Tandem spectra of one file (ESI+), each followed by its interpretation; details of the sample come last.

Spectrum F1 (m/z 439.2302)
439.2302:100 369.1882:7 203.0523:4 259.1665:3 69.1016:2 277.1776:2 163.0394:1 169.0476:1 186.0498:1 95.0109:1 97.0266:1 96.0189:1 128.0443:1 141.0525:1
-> Ion C21H36NaO8+, likely [M+Na]+ of C21H36O8; structure open. Likely class: Prenol lipids. (p = 0.93). CE 27.5.
Peaks: 439.2302: C21H36NaO8+ (precursor); 369.1882: C17H30NaO7+ loss of C4H6O; 277.1776: C15H26NaO3+; 259.1665: C15H24NaO2+; 203.0523: C6H12NaO6+; 169.0476: C6H10NaO4+; 163.0394: C9H7O3+; 141.0525: C5H10NaO3+; 97.0266: C3H6NaO2+; 95.0109: C3H4NaO2+

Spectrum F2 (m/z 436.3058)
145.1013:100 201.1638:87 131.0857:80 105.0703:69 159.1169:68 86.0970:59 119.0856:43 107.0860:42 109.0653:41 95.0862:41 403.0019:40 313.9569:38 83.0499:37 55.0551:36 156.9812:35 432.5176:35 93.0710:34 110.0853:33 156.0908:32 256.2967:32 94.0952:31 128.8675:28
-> The ion is C25H42NO5+. (p = 0.95). CE 27.5.
Peaks: 201.1638: C15H21+; 159.1169: C12H15+; 145.1013: C11H13+; 131.0857: C10H11+; 119.0856: C9H11+; 109.0653: C7H9O+; 107.0860: C8H11+; 105.0703: C8H9+; 95.0862: C7H11+; 93.0710: C7H9+; 83.0499: C5H7O+; 55.0551: C4H7+

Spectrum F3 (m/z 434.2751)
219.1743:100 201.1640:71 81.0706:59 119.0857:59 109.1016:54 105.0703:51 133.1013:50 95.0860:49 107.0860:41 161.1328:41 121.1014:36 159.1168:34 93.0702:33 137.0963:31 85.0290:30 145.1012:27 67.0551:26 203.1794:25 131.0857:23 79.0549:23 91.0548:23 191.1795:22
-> Ion C21H40NO8+, likely [M+NH4]+ of C21H36O8; structure open. Likely class: Prenol lipids. (p = 0.95). CE 27.5.
Peaks: 219.1743: C15H23O+; 203.1794: C15H23+; 201.1640: C15H21+; 191.1795: C14H23+; 161.1328: C12H17+; 159.1168: C12H15+; 145.1012: C11H13+; 137.0963: C9H13O+; 133.1013: C10H13+; 131.0857: C10H11+; 121.1014: C9H13+; 119.0857: C9H11+; 109.1016: C8H13+; 107.0860: C8H11+; 105.0703: C8H9+; 95.0860: C7H11+; 93.0702: C7H9+; 91.0548: C7H7+; 85.0290: C4H5O2+; 81.0706: C6H9+; 79.0549: C6H7+; 67.0551: C5H7+

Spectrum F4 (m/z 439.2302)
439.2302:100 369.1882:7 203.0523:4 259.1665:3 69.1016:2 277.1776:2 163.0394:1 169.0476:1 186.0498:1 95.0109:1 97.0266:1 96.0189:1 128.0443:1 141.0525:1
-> Ion C21H36NaO8+, likely [M+Na]+ of C21H36O8; structure open. Likely class: Prenol lipids. (p = 0.93). CE 27.5.
Peaks: 439.2302: C21H36NaO8+ (precursor); 369.1882: C17H30NaO7+ loss of C4H6O; 277.1776: C15H26NaO3+; 259.1665: C15H24NaO2+; 203.0523: C6H12NaO6+; 169.0476: C6H10NaO4+; 163.0394: C9H7O3+; 141.0525: C5H10NaO3+; 97.0266: C3H6NaO2+; 95.0109: C3H4NaO2+

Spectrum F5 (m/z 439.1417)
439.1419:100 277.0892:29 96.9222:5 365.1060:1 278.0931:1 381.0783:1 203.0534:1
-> Ion C15H28NaO13+, likely [M+Na]+ of C15H28O13; structure open. Likely class: Glycerolipids. (p = 0.97). CE 27.5.
Peaks: 439.1419: C15H28NaO13+ (precursor); 365.1060: C12H22NaO11+ loss of C3H6O2; 277.0892: C9H18NaO8+

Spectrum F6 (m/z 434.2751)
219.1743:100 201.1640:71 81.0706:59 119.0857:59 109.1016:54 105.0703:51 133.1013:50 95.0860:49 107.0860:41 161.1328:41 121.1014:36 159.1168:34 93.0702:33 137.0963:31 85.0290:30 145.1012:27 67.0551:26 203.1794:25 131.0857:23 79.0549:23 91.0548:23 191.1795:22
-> Ion C21H40NO8+, likely [M+NH4]+ of C21H36O8; structure open. Likely class: Prenol lipids. (p = 0.95). CE 27.5.
Peaks: 219.1743: C15H23O+; 203.1794: C15H23+; 201.1640: C15H21+; 191.1795: C14H23+; 161.1328: C12H17+; 159.1168: C12H15+; 145.1012: C11H13+; 137.0963: C9H13O+; 133.1013: C10H13+; 131.0857: C10H11+; 121.1014: C9H13+; 119.0857: C9H11+; 109.1016: C8H13+; 107.0860: C8H11+; 105.0703: C8H9+; 95.0860: C7H11+; 93.0702: C7H9+; 91.0548: C7H7+; 85.0290: C4H5O2+; 81.0706: C6H9+; 79.0549: C6H7+; 67.0551: C5H7+

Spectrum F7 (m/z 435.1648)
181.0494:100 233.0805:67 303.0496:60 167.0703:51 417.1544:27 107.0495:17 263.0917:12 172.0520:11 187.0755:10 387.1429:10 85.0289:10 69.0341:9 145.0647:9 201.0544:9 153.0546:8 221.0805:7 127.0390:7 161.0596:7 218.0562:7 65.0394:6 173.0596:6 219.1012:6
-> Ion C22H27O9+, likely [M+H]+ of C22H26O9; structure open. Likely class: Furanoid lignans. (p = 0.97). CE 27.5.
Peaks: 417.1544: C22H25O8+ loss of H2O; 303.0496: C15H11O7+; 263.0917: C14H15O5+; 233.0805: C13H13O4+; 221.0805: C12H13O4+; 219.1012: C13H15O3+; 201.0544: C12H9O3+; 187.0755: C12H11O2+; 181.0494: C9H9O4+; 173.0596: C11H9O2+; 172.0520: C11H8O2+•; 167.0703: C9H11O3+; 161.0596: C10H9O2+; 153.0546: C8H9O3+; 145.0647: C10H9O+; 127.0390: C6H7O3+; 107.0495: C7H7O+; 85.0289: C4H5O2+; 69.0341: C4H5O+; 65.0394: C5H5+
Candidates for C22H26O9 [M+H]+, with the chance of each: 0.45 Ciwujiatone, COc1cc(C(=O)C2COC(c3cc(OC)c(O)c(OC)c3)C2CO)cc(OC)c1O; 0.55 other

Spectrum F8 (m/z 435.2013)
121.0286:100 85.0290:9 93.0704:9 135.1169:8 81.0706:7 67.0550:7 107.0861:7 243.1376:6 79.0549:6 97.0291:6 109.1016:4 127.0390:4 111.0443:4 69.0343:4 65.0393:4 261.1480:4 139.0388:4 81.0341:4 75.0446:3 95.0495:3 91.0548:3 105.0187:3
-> The ion is C23H31O8+. (p = 0.98). CE 27.5.
Peaks: 243.1376: C16H19O2+; 135.1169: C10H15+; 127.0390: C6H7O3+; 121.0286: C7H5O2+; 111.0443: C6H7O2+; 109.1016: C8H13+; 107.0861: C8H11+; 97.0291: C5H5O2+; 93.0704: C7H9+; 85.0290: C4H5O2+; 81.0706: C6H9+; 79.0549: C6H7+; 67.0550: C5H7+

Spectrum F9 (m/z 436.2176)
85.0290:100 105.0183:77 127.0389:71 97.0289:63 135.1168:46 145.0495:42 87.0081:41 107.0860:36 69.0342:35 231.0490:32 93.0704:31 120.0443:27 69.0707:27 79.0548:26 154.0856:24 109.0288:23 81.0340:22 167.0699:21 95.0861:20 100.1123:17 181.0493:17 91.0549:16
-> The ion is C19H34NO10+. Likely class: Prenol lipids. (p = 1.00). CE 27.5.
Peaks: 181.0493: C9H9O4+; 167.0699: C9H11O3+; 154.0856: C8H12NO2+; 145.0495: C6H9O4+; 135.1168: C10H15+; 127.0389: C6H7O3+; 109.0288: C6H5O2+; 107.0860: C8H11+; 105.0183: C3H5O4+; 97.0289: C5H5O2+; 95.0861: C7H11+; 93.0704: C7H9+; 91.0549: C7H7+; 87.0081: C3H3O3+; 85.0290: C4H5O2+; 81.0340: C5H5O+; 79.0548: C6H7+; 69.0707: C5H9+; 69.0342: C4H5O+

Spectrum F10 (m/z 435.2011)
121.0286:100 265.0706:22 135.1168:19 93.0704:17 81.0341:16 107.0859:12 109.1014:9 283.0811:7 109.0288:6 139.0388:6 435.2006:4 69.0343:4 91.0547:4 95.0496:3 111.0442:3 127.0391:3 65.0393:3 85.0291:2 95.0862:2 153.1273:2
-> The ion is C23H31O8+. (p = 0.98). CE 27.5.
Peaks: 435.2006: C23H31O8+ (precursor); 283.0811: C13H15O7+; 265.0706: C13H13O6+; 139.0388: C7H7O3+; 135.1168: C10H15+; 121.0286: C7H5O2+; 109.1014: C8H13+; 109.0288: C6H5O2+; 107.0859: C8H11+; 93.0704: C7H9+; 81.0341: C5H5O+

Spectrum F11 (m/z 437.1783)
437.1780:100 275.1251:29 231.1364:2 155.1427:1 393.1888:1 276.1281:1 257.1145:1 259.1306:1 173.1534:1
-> Ion C20H30NaO9+, likely [M+Na]+ of C20H30O9; structure open. (p = 0.98). CE 27.5.
Peaks: 437.1780: C20H30NaO9+ (precursor); 393.1888: C19H30NaO7+ loss of CO2; 275.1251: C14H20NaO4+; 231.1364: C13H20NaO2+; 155.1427: C10H19O+

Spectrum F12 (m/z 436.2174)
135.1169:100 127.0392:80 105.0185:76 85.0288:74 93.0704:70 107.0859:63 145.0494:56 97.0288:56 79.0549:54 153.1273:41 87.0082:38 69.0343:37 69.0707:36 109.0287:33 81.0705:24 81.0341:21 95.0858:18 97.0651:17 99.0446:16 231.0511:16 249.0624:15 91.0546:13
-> Ion C19H34NO10+, likely [M+NH4]+ of C19H30O10; structure open. (p = 0.97). CE 27.5.
Peaks: 231.0511: C9H11O7+; 153.1273: C10H17O+; 145.0494: C6H9O4+; 135.1169: C10H15+; 127.0392: C6H7O3+; 109.0287: C6H5O2+; 107.0859: C8H11+; 105.0185: C3H5O4+; 99.0446: C5H7O2+; 97.0651: C6H9O+; 97.0288: C5H5O2+; 95.0858: C7H11+; 93.0704: C7H9+; 91.0546: C7H7+; 87.0082: C3H3O3+; 85.0288: C4H5O2+; 81.0705: C6H9+; 81.0341: C5H5O+; 79.0549: C6H7+; 69.0707: C5H9+; 69.0343: C4H5O+
Candidates for C19H30O10 [M+NH4]+, with the chance of each: 0.11 CC(C)C1=CC(OC2OC(COC(=O)CC(=O)O)C(O)C(O)C2O)C(C)(O)CC1; 0.04 CC(C)C1=C(OC2OC(COC(=O)CC(=O)O)C(O)C(O)C2O)CC(C)(O)CC1; 0.85 other

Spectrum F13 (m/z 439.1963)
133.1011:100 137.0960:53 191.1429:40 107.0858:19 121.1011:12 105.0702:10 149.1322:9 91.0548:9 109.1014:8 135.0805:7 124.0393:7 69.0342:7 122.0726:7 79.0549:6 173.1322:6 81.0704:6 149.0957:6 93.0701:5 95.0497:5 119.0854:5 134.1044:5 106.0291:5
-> The ion is C22H31O9+. (p = 0.94). CE 27.5.
Peaks: 191.1429: C13H19O+; 173.1322: C13H17+; 149.1322: C11H17+; 149.0957: C10H13O+; 137.0960: C9H13O+; 135.0805: C9H11O+; 133.1011: C10H13+; 121.1011: C9H13+; 119.0854: C9H11+; 109.1014: C8H13+; 107.0858: C8H11+; 105.0702: C8H9+; 95.0497: C6H7O+; 93.0701: C7H9+; 91.0548: C7H7+; 81.0704: C6H9+; 79.0549: C6H7+; 69.0342: C4H5O+

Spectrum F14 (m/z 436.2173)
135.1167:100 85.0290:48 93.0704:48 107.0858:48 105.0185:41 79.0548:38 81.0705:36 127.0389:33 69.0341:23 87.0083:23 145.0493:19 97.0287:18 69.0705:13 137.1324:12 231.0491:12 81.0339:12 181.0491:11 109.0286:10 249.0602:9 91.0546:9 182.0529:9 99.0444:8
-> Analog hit: 2-(hydroxymethyl)-6-[4-(hydroxymethyl)-1-propan-2-ylcyclohex-3-en-1-yl]oxyoxane-3,4,5-triol | CC(C)C1(OC2OC(CO)C(O)C(O)C2O)CC=C(CO)CC1 | [M+NH4]+ | delta +86.0004 | +C3H2O3. Formula C19H30O10, [M+NH4]+. The scaffold is a hypothesis. CE 27.5.
Peaks: 249.0602: C9H13O8+; 181.0491: C9H9O4+; 145.0493: C6H9O4+; 137.1324: C10H17+; 135.1167: C10H15+; 127.0389: C6H7O3+; 109.0286: C6H5O2+; 107.0858: C8H11+; 97.0287: C5H5O2+; 93.0704: C7H9+; 91.0546: C7H7+; 85.0290: C4H5O2+; 81.0705: C6H9+; 81.0339: C5H5O+; 79.0548: C6H7+; 69.0705: C5H9+; 69.0341: C4H5O+

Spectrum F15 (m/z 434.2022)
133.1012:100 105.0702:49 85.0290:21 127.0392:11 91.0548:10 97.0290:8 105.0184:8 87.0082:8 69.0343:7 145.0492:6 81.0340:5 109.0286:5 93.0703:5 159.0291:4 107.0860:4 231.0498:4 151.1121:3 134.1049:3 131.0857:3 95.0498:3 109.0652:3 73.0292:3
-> Ion C19H32NO10+, likely [M+NH4]+ of C19H28O10; structure open. (p = 0.99). CE 27.5.
Peaks: 145.0492: C6H9O4+; 133.1012: C10H13+; 127.0392: C6H7O3+; 109.0286: C6H5O2+; 105.0702: C8H9+; 105.0184: C3H5O4+; 97.0290: C5H5O2+; 93.0703: C7H9+; 91.0548: C7H7+; 87.0082: C3H3O3+; 85.0290: C4H5O2+; 81.0340: C5H5O+; 69.0343: C4H5O+

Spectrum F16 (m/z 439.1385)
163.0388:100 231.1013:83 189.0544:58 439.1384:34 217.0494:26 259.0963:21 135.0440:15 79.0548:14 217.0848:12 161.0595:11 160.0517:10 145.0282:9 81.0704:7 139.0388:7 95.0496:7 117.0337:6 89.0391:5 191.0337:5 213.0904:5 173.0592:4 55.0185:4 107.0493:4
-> The ion is C24H23O8+. (p = 0.94). CE 27.5.
Peaks: 439.1384: C24H23O8+ (precursor); 259.0963: C15H15O4+; 231.1013: C14H15O3+; 217.0494: C12H9O4+; 213.0904: C14H13O2+; 191.0337: C10H7O4+; 189.0544: C11H9O3+; 173.0592: C11H9O2+; 163.0388: C9H7O3+; 161.0595: C10H9O2+; 160.0517: C10H8O2+•; 145.0282: C9H5O2+; 139.0388: C7H7O3+; 135.0440: C8H7O2+; 117.0337: C8H5O+; 95.0496: C6H7O+; 89.0391: C7H5+; 81.0704: C6H9+; 79.0548: C6H7+

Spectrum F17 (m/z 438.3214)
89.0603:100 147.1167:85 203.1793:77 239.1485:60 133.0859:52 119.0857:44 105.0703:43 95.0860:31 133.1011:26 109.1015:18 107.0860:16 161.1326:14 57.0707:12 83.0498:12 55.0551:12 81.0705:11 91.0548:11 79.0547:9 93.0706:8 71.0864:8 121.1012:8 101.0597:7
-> The ion is C25H44NO5+. (p = 0.91). CE 27.5.
Peaks: 203.1793: C15H23+; 161.1326: C12H17+; 147.1167: C11H15+; 133.1011: C10H13+; 121.1012: C9H13+; 119.0857: C9H11+; 109.1015: C8H13+; 107.0860: C8H11+; 105.0703: C8H9+; 101.0597: C5H9O2+; 95.0860: C7H11+; 93.0706: C7H9+; 91.0548: C7H7+; 83.0498: C5H7O+; 81.0705: C6H9+; 79.0547: C6H7+; 71.0864: C5H11+; 57.0707: C4H9+; 55.0551: C4H7+

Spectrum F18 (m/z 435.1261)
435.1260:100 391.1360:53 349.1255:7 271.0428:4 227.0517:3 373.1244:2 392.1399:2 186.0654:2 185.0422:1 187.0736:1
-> Ion C19H24NaO10+, likely [M+Na]+ of C19H24O10; structure open. (p = 0.98). CE 27.5.
Peaks: 435.1260: C19H24NaO10+ (precursor); 391.1360: C18H24NaO8+ loss of CO2; 349.1255: C16H22NaO7+ loss of C3H2O3; 271.0428: C9H12NaO8+
Candidates for C19H24O10 [M+Na]+, with the chance of each: 0.45 C=CCc1ccc(OC2OC(COC(=O)CC(=O)O)C(O)C(O)C2O)c(OC)c1; 0.55 other

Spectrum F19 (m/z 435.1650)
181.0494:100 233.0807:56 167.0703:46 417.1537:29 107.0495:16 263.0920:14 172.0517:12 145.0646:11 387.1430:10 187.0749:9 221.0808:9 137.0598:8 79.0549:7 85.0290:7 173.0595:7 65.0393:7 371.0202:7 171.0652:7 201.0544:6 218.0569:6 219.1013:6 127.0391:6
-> Ion C22H27O9+, likely [M+H]+ of C22H26O9; structure open. Likely class: Furanoid lignans. (p = 0.99). CE 27.5.
Peaks: 417.1537: C22H25O8+ loss of H2O; 387.1430: C21H23O7+ loss of CH4O2; 263.0920: C14H15O5+; 233.0807: C13H13O4+; 221.0808: C12H13O4+; 219.1013: C13H15O3+; 201.0544: C12H9O3+; 187.0749: C12H11O2+; 181.0494: C9H9O4+; 173.0595: C11H9O2+; 172.0517: C11H8O2+•; 171.0652: C8H11O4+; 167.0703: C9H11O3+; 145.0646: C10H9O+; 137.0598: C8H9O2+; 127.0391: C6H7O3+; 107.0495: C7H7O+; 85.0290: C4H5O2+; 79.0549: C6H7+; 65.0393: C5H5+
Candidates for C22H26O9 [M+H]+, with the chance of each: 0.45 Ciwujiatone, COc1cc(C(=O)C2COC(c3cc(OC)c(O)c(OC)c3)C2CO)cc(OC)c1O; 0.55 other

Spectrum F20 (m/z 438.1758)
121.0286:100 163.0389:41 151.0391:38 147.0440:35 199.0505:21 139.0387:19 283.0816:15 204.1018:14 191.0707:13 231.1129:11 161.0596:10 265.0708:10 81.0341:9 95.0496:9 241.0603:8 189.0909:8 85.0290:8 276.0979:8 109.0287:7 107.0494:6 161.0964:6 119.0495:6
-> Ion C21H28NO9+, likely [M+NH4]+ of C21H24O9; structure open. (p = 0.98). CE 27.5.
Peaks: 283.0816: C13H15O7+; 265.0708: C13H13O6+; 204.1018: C12H14NO2+; 191.0707: C11H11O3+; 189.0909: C12H13O2+; 163.0389: C9H7O3+; 161.0964: C11H13O+; 161.0596: C10H9O2+; 151.0391: C8H7O3+; 147.0440: C9H7O2+; 139.0387: C7H7O3+; 121.0286: C7H5O2+; 119.0495: C8H7O+; 109.0287: C6H5O2+; 107.0494: C7H7O+; 95.0496: C6H7O+; 85.0290: C4H5O2+; 81.0341: C5H5O+
Candidates for C21H24O9 [M+NH4]+, with the chance of each: 0.17 Cc1cc(OC2OC(COC(=O)c3ccc(O)cc3)C(O)C(O)C2O)c(C)cc1O; 0.13 O=C(OC1C(OCCc2ccc(O)cc2)OC(CO)C(O)C1O)c1ccc(O)cc1; 0.13 O=C(OCC1OC(OCCc2ccc(O)cc2)C(O)C(O)C1O)c1ccc(O)cc1 (in silico); 0.57 other

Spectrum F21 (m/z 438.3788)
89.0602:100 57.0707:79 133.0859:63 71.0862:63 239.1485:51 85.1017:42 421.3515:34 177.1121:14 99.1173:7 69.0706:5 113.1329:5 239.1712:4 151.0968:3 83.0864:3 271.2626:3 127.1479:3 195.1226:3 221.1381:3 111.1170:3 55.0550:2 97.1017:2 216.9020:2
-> Ion C23H52NO6+, likely [M+NH4]+ of C23H48O6; structure open. Likely class: Organooxygen compounds. (p = 0.99). CE 27.5.
Peaks: 421.3515: C23H49O6+ loss of NH3; 239.1485: C10H23O6+; 113.1329: C8H17+; 99.1173: C7H15+; 85.1017: C6H13+; 71.0862: C5H11+; 69.0706: C5H9+; 57.0707: C4H9+
Candidates for C23H48O6 [M+NH4]+, with the chance of each: 0.30 2-[2-[2-[2-(2-tridecoxyethoxy)ethoxy]ethoxy]ethoxy]ethanol, CCCCCCCCCCCCCOCCOCCOCCOCCOCCO; 0.70 other

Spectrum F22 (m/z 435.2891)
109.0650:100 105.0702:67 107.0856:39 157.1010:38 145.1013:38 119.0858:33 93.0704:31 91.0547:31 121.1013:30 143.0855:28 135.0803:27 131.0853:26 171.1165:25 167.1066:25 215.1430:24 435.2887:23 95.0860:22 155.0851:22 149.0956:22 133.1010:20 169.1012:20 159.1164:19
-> The ion is C29H39O3+. (p = 0.93). CE 27.5.
Peaks: 435.2887: C29H39O3+ (precursor); 215.1430: C15H19O+; 171.1165: C13H15+; 169.1012: C13H13+; 167.1066: C10H15O2+; 159.1164: C12H15+; 157.1010: C12H13+; 155.0851: C12H11+; 149.0956: C10H13O+; 145.1013: C11H13+; 143.0855: C11H11+; 135.0803: C9H11O+; 133.1010: C10H13+; 131.0853: C10H11+; 121.1013: C9H13+; 119.0858: C9H11+; 109.0650: C7H9O+; 107.0856: C8H11+; 105.0702: C8H9+; 95.0860: C7H11+; 93.0704: C7H9+; 91.0547: C7H7+

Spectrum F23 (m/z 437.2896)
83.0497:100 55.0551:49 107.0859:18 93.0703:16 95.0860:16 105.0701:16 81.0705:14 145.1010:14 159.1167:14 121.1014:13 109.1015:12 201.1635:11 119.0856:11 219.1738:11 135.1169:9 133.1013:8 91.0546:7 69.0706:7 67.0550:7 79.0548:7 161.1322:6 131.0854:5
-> The ion is C25H41O6+. Likely class: Prenol lipids. (p = 0.99). CE 27.5.
Peaks: 219.1738: C15H23O+; 201.1635: C15H21+; 161.1322: C12H17+; 159.1167: C12H15+; 145.1010: C11H13+; 135.1169: C10H15+; 133.1013: C10H13+; 131.0854: C10H11+; 121.1014: C9H13+; 119.0856: C9H11+; 109.1015: C8H13+; 107.0859: C8H11+; 105.0701: C8H9+; 95.0860: C7H11+; 93.0703: C7H9+; 91.0546: C7H7+; 83.0497: C5H7O+; 81.0705: C6H9+; 79.0548: C6H7+; 69.0706: C5H9+; 67.0550: C5H7+; 55.0551: C4H7+

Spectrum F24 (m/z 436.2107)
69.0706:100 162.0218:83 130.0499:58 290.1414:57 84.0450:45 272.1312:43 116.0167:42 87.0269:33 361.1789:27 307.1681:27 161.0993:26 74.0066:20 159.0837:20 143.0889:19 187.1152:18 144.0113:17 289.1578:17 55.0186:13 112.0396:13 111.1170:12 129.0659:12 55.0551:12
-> Ion C18H34N3O7S+, likely [M+H]+ of C18H33N3O7S; structure open. Likely class: Carboxylic acids and derivatives. (p = 0.96). CE 27.5.
Peaks: 361.1789: C16H29N2O5S+ loss of C2H5NO2; 307.1681: C13H27N2O4S+; 289.1578: C13H25N2O3S+; 272.1312: C13H22NO3S+; 187.1152: C10H19OS+; 162.0218: C5H8NO3S+; 161.0993: C8H17OS+; 159.0837: C8H15OS+; 144.0113: C5H6NO2S+; 143.0889: C8H15S+; 130.0499: C5H8NO3+; 129.0659: C5H9N2O2+; 116.0167: C4H6NOS+; 112.0396: C5H6NO2+; 111.1170: C8H15+; 87.0269: C4H7S+; 84.0450: C4H6NO+; 74.0066: C2H4NS+; 69.0706: C5H9+; 55.0551: C4H7+; 55.0186: C3H3O+

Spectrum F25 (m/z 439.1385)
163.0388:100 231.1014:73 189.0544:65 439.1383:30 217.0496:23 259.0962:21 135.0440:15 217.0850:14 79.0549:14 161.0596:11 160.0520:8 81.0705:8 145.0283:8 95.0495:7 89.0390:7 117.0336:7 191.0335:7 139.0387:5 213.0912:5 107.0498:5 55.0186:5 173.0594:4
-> The ion is C24H23O8+. (p = 0.94). CE 27.5.
Peaks: 439.1383: C24H23O8+ (precursor); 259.0962: C15H15O4+; 231.1014: C14H15O3+; 217.0496: C12H9O4+; 213.0912: C14H13O2+; 191.0335: C10H7O4+; 189.0544: C11H9O3+; 173.0594: C11H9O2+; 163.0388: C9H7O3+; 161.0596: C10H9O2+; 145.0283: C9H5O2+; 139.0387: C7H7O3+; 135.0440: C8H7O2+; 117.0336: C8H5O+; 107.0498: C7H7O+; 95.0495: C6H7O+; 89.0390: C7H5+; 81.0705: C6H9+; 79.0549: C6H7+; 55.0186: C3H3O+
